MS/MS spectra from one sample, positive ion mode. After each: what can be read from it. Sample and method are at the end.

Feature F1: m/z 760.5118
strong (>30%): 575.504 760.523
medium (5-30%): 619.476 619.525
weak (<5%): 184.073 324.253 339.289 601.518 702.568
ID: PS 34:2, C40H74NO10P, [M+H]+; phosphatidylserine by its class-specific fragments. RT = 328 s.
Annotated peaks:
- 339.289 = C21H39O3+
- 575.504 = C37H67O4+
- 619.525 = C39H71O5+

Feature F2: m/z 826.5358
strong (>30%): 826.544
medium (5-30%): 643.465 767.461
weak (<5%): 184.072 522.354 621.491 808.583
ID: No confident match or formula. RT = 329 s

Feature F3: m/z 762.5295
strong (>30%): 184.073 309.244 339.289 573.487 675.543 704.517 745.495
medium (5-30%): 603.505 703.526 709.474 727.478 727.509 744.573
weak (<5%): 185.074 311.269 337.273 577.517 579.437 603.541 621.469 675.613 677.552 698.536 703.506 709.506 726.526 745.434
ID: The ion is C40H77NO10P+. Confidence 0.98. RT = 303 s.
Annotated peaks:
- 184.073 = C5H15NO4P+
- 309.244 = C22H31N+•
- 337.273 = C21H37O3+
- 339.289 = C21H39O3+
- 573.487 = C37H65O4+
- 621.469 = C37H65O7+
- 703.526 = C39H76O8P+ (loss of CHNO2)

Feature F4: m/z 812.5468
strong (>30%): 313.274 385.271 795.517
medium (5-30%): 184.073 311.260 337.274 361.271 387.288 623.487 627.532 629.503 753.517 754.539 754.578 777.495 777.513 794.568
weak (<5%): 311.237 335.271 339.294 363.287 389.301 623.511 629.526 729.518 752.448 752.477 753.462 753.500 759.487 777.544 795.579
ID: The ion is C44H79NO10P+. Confidence 0.99. RT = 306 s.
Annotated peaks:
- 184.073 = C5H15NO4P+
- 311.260 = C22H33N+•
- 313.274 = C19H37O3+
- 337.274 = C21H37O3+
- 387.288 = C25H39O3+
- 623.487 = C37H67O7+
- 627.532 = C41H71O4+
- 629.503 = C40H70O3P+
- 754.539 = C42H77NO8P+ (loss of C2H2O2)
- 795.517 = C44H76O10P+ (loss of NH3)

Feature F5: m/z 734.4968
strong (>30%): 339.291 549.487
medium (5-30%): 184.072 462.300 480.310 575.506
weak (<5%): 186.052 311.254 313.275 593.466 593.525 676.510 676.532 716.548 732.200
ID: Fragments are those of a phosphatidylserine. Mass fits PS 32:1, C38H72NO10P, as [M+H]+. RT = 321 s.
Annotated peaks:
- 339.291 = C21H39O3+
- 480.310 = C23H47NO7P+
- 549.487 = C35H65O4+
- 575.506 = C37H67O4+

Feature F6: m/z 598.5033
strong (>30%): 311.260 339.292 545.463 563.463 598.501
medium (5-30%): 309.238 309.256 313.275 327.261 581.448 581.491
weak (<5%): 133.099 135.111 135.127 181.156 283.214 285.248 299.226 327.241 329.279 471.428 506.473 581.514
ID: The ion is C35H68NO6+. Confidence 0.96. RT = 317 s.
Annotated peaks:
- 309.256 = C23H33+
- 311.260 = C22H33N+•
- 313.275 = C22H35N+•
- 563.463 = C35H63O5+ (loss of H2O + NH3)
- 598.501 = C35H68NO6+ precursor

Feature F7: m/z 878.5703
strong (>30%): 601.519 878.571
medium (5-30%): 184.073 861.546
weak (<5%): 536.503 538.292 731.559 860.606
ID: The ion is C45H85NO13P+. Class: Glycerophospholipids. Confidence 0.95. RT = 334 s.
Annotated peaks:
- 184.073 = C5H15NO4P+
- 601.519 = C39H69O4+
- 861.546 = C45H82O13P+ (loss of NH3)
- 878.571 = C45H85NO13P+ precursor

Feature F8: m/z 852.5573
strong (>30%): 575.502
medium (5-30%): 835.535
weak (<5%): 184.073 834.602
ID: Ion C43H83NO13P+, likely [M+NH4]+ of C43H79O13P; structure open. Confidence 0.97. RT = 319 s.
Annotated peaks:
- 575.502 = C37H67O4+
- 835.535 = C43H80O13P+ (loss of NH3)

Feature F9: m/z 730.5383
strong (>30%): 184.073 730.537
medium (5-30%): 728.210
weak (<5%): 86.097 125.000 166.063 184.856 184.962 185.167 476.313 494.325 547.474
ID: Lipid: PC 32:2 (C40H76NO8P, [M+H]+). RT = 331 s.
Annotated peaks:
- 125.000 = C2H6O4P+
- 184.073 = C5H15NO4P+
- 476.313 = C24H47NO6P+
- 494.325 = C24H49NO7P+
- 730.537 = C40H77NO8P+ precursor

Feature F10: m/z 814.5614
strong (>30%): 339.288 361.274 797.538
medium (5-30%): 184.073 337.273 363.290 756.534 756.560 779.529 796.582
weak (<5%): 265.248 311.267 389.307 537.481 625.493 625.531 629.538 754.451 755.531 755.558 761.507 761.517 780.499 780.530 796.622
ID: Ion C44H81NO10P+, likely [M+NH4]+ of C44H77O10P; structure open. Confidence 0.97. RT = 322 s.
Annotated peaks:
- 184.073 = C5H15NO4P+
- 337.273 = C21H37O3+
- 339.288 = C21H39O3+
- 361.274 = C23H37O3+
- 363.290 = C23H39O3+
- 625.531 = C38H74O4P+

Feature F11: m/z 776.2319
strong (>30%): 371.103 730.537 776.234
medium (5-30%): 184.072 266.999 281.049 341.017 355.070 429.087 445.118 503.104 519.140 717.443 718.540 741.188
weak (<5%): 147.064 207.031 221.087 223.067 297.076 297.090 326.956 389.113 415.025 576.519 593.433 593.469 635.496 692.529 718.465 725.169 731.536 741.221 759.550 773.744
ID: Unknown. RT = 334 s

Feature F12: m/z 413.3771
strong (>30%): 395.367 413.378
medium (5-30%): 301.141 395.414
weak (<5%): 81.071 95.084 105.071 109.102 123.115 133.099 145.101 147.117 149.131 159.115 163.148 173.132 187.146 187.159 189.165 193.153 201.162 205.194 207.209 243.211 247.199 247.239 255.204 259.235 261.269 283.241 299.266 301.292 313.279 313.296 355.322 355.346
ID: The ion is C29H49O+. Confidence 0.93. RT = 322 s.
Annotated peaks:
- 105.071 = C8H9+
- 145.101 = C11H13+
- 147.117 = C11H15+
- 173.132 = C13H17+
- 205.194 = C15H25+
- 243.211 = C18H27+
- 283.241 = C21H31+
- 395.367 = C29H47+ (loss of H2O)
- 413.378 = C29H49O+ precursor
Ranked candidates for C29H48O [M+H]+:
- 4,4-dimethyl-8,14-cholestadien-3beta-ol, CC(C)CCCC(C)C1CC=C2C3=C(CCC21C)C1(C)CCC(O)C(C)(C)C1CC3, p=0.14
- CC(C)CCCC(C)C1CCC2(C)C3=CCC4C(C)C(O)CCC4(C)C3=CCC12C, p=0.08
- not listed, p=0.78

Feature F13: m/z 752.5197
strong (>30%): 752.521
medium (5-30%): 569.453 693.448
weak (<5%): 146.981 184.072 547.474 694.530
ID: Ion C40H76NNaO8P+, likely [M+Na]+ of C40H76NO8P; structure open. Class: Glycerophospholipids. Confidence 0.98. RT = 331 s.
Annotated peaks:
- 146.981 = C2H5NaO4P+
- 693.448 = C37H67NaO8P+ (loss of C3H9N)
- 752.521 = C40H76NNaO8P+ precursor

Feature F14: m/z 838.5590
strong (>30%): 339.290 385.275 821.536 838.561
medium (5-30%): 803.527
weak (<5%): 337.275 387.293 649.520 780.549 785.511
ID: Ion formula probably C46H81NO10P+. RT = 316 s.
Annotated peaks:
- 339.290 = C21H39O3+
- 385.275 = C25H37O3+
- 821.536 = C46H78O10P+ (loss of NH3)
- 838.561 = C46H81NO10P+ precursor

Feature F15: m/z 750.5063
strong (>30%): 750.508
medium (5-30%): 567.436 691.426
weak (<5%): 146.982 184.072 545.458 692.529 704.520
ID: Ion C40H74NNaO8P+, likely [M+Na]+ of C40H74NO8P; structure open. Class: Glycerophospholipids. Confidence 0.98. RT = 318 s.
Annotated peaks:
- 146.982 = C2H5NaO4P+
- 691.426 = C37H65NaO8P+ (loss of C3H9N)
- 750.508 = C40H74NNaO8P+ precursor

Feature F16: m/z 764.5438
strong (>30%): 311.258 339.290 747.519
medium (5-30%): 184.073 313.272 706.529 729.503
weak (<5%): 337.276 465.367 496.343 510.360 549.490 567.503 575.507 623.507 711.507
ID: Ion formula probably C40H79NO10P+. RT = 313 s.
Annotated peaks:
- 184.073 = C5H15NO4P+
- 311.258 = C19H35O3+
- 313.272 = C19H37O3+
- 339.290 = C21H39O3+
- 729.503 = C40H74O9P+ (loss of H2O + NH3)
- 747.519 = C40H76O10P+ (loss of NH3)

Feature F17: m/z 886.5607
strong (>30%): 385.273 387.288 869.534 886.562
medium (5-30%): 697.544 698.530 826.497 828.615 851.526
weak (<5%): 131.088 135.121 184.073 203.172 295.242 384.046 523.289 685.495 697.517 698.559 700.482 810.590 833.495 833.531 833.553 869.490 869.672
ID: Ion C50H81NO10P+, likely [M+NH4]+ of C50H77O10P; structure open. Confidence 0.96. RT = 306 s.
Annotated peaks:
- 387.288 = C25H39O3+
- 826.497 = C47H73NO9P+ (loss of C3H8O)
- 851.526 = C50H76O9P+ (loss of H2O + NH3)
- 869.534 = C50H78O10P+ (loss of NH3)
- 886.562 = C50H81NO10P+ precursor

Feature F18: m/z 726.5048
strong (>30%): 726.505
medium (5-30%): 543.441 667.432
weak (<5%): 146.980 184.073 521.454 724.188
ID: [M+Na]+ of PC 30:1, C38H74NO8P. Confidence 0.98. RT = 320 s.
Annotated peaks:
- 667.432 = C35H65NaO8P+ (loss of C3H9N)
- 726.505 = C38H74NNaO8P+ precursor

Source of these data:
Organism: Homo sapiens
Time: 24 h
Treatment: oleic acid 200 uM
Medium: delipidated serum DMEM
Method: positive mode QTOF lipidomics
Strain: HuH-7 Lok
Material: cultured hepatoma cells
Genotype: GCKR wild-type overexpression
Study: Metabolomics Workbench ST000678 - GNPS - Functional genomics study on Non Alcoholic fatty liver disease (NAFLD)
